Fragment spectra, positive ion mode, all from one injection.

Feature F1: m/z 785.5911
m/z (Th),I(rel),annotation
161.1299,4.0,
215.1773,3.2,
221.1503,4.2,C14H21O2+
327.2643,17.1,C23H35O+
328.2682,4.1,
339.2653,5.0,C24H35O+
355.2612,7.5,C24H35O2+
357.2768,100.0,C24H37O2+
358.2797,24.7,
359.2826,3.5,
373.2716,28.5,C24H37O3+
374.2758,9.6,
375.2810,3.3,
391.2813,8.5,C24H39O4+
Interpretation: Ion formula C48H81O8+; adduct and structure open. Retention time: 5.7 min.
Candidates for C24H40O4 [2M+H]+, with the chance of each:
Deoxycholic acid, CC(CCC(=O)O)C1CCC2C3CCC4CC(O)CCC4(C)C3CC(O)C12C: 30%
ChenoDeoxyCholic acid, CC(CCC(=O)O)C1CCC2C3C(O)CC4CC(O)CCC4(C)C3CCC12C: 13%
Hyodeoxycholic acid, CC(CCC(=O)O)C1CCC2C3CC(O)C4CC(O)CCC4(C)C3CCC12C: 5%
CC(CCC(=O)O)C1CCC2C3CCC4CC(O)CCC4(C)C3C(O)CC12C: 4%
1beta,3alpha-Dihydroxy-5beta-cholan-24-oic Acid, CC(CCC(=O)O)C1CCC2C3CCC4CC(O)CC(O)C4(C)C3CCC12C: 3%
none of these: 45%

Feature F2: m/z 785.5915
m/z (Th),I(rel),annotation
135.1146,3.2,
161.1306,5.8,C12H17+
221.1543,5.1,
275.1970,3.8,
327.2651,6.2,C23H35O+
339.2632,9.1,C24H35O+
355.2591,11.9,C24H35O2+
357.2765,100.0,C24H37O2+
358.2808,26.1,
359.2808,6.8,
373.2735,9.5,
374.2765,4.1,
391.2823,4.1,C24H39O4+
443.2926,3.9,
Interpretation: Ion formula C48H81O8+; adduct and structure open. Retention time: 5.7 min.
Candidates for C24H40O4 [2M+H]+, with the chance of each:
Deoxycholic acid, CC(CCC(=O)O)C1CCC2C3CCC4CC(O)CCC4(C)C3CC(O)C12C: 30%
ChenoDeoxyCholic acid, CC(CCC(=O)O)C1CCC2C3C(O)CC4CC(O)CCC4(C)C3CCC12C: 13%
Hyodeoxycholic acid, CC(CCC(=O)O)C1CCC2C3CC(O)C4CC(O)CCC4(C)C3CCC12C: 5%
CC(CCC(=O)O)C1CCC2C3CCC4CC(O)CCC4(C)C3C(O)CC12C: 4%
1beta,3alpha-Dihydroxy-5beta-cholan-24-oic Acid, CC(CCC(=O)O)C1CCC2C3CCC4CC(O)CC(O)C4(C)C3CCC12C: 3%
none of these: 45%

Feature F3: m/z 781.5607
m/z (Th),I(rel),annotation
319.2422,3.8,
337.2484,5.6,C24H33O+
355.2612,60.8,C24H35O2+
356.2646,18.9,
357.2691,4.5,
373.2715,100.0,C24H37O3+
374.2757,27.0,
375.2807,5.0,
391.2823,95.6,C24H39O4+
392.2847,19.3,
393.2898,3.3,
Interpretation: Ion formula C48H77O8+; adduct and structure open. Retention time: 5.8 min.

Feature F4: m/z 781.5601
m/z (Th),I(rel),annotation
309.2552,37.3,C23H33+
310.2588,7.9,
337.2498,14.6,C24H33O+
338.2524,3.0,
355.2610,69.3,C24H35O2+
356.2643,17.1,
357.2679,3.1,
373.2715,100.0,C24H37O3+
374.2747,23.8,
375.2781,3.7,
391.2820,45.1,C24H39O4+
392.2863,12.2,
Interpretation: Ion formula C48H77O8+; adduct and structure open. Likely class: Steroids and steroid derivatives. Retention time: 5.9 min.

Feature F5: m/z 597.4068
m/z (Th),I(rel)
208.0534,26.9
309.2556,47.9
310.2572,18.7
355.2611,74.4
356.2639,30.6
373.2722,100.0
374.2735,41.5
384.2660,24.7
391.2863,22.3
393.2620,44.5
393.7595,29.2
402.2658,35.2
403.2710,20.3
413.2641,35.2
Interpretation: Not annotated. Retention time: 6.0 min.

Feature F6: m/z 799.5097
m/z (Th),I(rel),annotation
371.2555,8.3,C24H35O3+
373.2690,4.3,
389.2638,5.4,
390.2672,3.3,
406.2893,3.0,
411.2480,100.0,
412.2505,23.2,
413.2602,13.9,C24H38NaO4+
429.2569,5.6,
Interpretation: Ion formula C48H72NaO8+; adduct and structure open. Retention time: 6.1 min.

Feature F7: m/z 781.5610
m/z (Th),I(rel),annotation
325.2510,5.2,C23H33O+
337.2507,14.6,C24H33O+
338.2572,5.2,
353.2476,6.1,C17H37O7+
355.2610,100.0,C24H35O2+
356.2641,25.8,
371.2545,46.2,C24H35O3+
372.2603,10.7,
373.2696,91.8,C24H37O3+
374.2727,27.5,
389.2647,14.2,C24H37O4+
391.2795,14.3,C24H39O4+
392.2848,7.7,
437.1947,13.4,
Interpretation: Ion formula C48H77O8+; adduct and structure open. Retention time: 6.1 min.

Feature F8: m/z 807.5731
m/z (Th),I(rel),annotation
357.2771,4.8,C24H37O2+
413.2643,100.0,
414.2670,30.9,
415.2793,54.4,
416.2827,13.2,
433.2906,14.3,
434.2945,3.5,
Interpretation: Ion formula C48H80NaO8+; adduct and structure open. Retention time: 6.3 min.

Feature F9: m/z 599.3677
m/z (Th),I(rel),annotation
146.0565,50.4,
147.0587,5.8,
174.0508,46.1,
175.0541,4.5,
192.0624,100.0,C10H10NO3+
193.0654,11.7,
337.2486,3.3,
355.2616,67.0,C24H35O2+
356.2650,16.6,
Interpretation: C34H51N2O7+; most likely C34H47NO7 as [M+NH4]+. No structure assigned. Retention time: 6.4 min.
Candidates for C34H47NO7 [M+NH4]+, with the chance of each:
CC(CCC(=O)O)C1CCC2C3C(O)CC4CC(OC(=O)CC5C(=O)Nc6ccccc65)CCC4(C)C3CC(O)C12C (in silico): 15%
none of these: 85%

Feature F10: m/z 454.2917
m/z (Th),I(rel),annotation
85.0974,12.3,
95.0785,12.5,
98.9800,11.5,
107.0811,6.0,
109.0982,12.5,
131.1036,8.0,
145.1056,6.3,
149.0916,7.9,
155.0048,9.5,
239.2352,10.7,C16H31O+
282.2797,26.9,
283.2857,10.7,
313.2709,100.0,C19H37O3+
314.2765,27.5,
Interpretation: Lipid: LPE 16:0 (C21H44NO7P, [M+H]+). Branching and the place of the chain on the backbone are not determined. Retention time: 6.6 min.

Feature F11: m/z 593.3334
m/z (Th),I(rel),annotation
131.0659,4.3,
138.0871,3.1,
180.0986,45.2,C8H12N4O+•
181.1029,6.5,
300.1371,3.9,
301.1528,100.0,C17H21N2O3+
302.1566,30.1,
337.0997,4.1,
338.1033,3.2,
339.1119,4.0,
Interpretation: C33H45N4O6+; most likely C33H44N4O6 as [M+H]+. No structure assigned. Retention time: 7.2 min.
Candidates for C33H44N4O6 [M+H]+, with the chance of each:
Urobilinogen, CCC1=C(C)C(Cc2[nH]c(Cc3[nH]c(CC4NC(=O)C(C)=C4CC)c(C)c3CCC(=O)O)c(CCC(=O)O)c2C)NC1=O: 45%
none of these: 55%

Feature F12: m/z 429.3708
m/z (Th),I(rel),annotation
97.0984,10.4,
110.0975,10.1,
137.0946,11.8,C9H13O+
141.0496,8.0,
149.0910,8.1,
163.0680,10.1,
165.0890,100.0,C10H13O2+
166.0938,11.3,
177.1620,11.8,C13H21+
201.1559,11.7,
209.0902,9.6,
254.1660,10.0,
307.0380,8.6,
337.1823,8.3,
Interpretation: Ion formula C29H49O2+; adduct and structure open. Retention time: 7.6 min.

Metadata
Organism: Mus musculus
Instrument: maXis
Sample metadata: strain: C57BL/6NHsd; material: feces
Project: Letrozole Treated Mice Fecal Metabolome
